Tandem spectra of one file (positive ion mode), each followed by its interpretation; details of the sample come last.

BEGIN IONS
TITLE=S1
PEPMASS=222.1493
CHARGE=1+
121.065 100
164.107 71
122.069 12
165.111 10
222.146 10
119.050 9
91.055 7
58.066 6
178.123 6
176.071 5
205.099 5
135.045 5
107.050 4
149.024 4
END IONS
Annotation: Main product ions: 164.107 C10H14NO+, 121.065 C8H9O+, 119.050 C8H7O+. Composition C13H20NO2+; not identified further. Eluted at 1.9 min.

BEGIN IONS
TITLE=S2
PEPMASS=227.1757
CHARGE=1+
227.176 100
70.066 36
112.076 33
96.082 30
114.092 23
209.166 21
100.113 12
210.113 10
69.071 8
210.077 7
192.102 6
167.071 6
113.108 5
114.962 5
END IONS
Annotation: Peaks explained: 114.092 C6H12NO+, 112.076 C6H10NO+, 96.082 C6H10N+, 70.066 C4H8N+. Composition C12H23N2O2+; not identified further. Eluted at 1.9 min.

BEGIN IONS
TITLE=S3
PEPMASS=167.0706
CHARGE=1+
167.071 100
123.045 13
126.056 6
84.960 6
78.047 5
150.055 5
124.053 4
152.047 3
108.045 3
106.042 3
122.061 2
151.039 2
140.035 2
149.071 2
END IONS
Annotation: Fragment formulas: 151.039 C8H7O3+, 123.045 C7H7O2+. Composition C9H11O3+; not identified further. Eluted at 1.9 min.

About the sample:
Sample origin: Cyrtopodium glutiniferum
Instrument: Q Exactive Plus
Preparation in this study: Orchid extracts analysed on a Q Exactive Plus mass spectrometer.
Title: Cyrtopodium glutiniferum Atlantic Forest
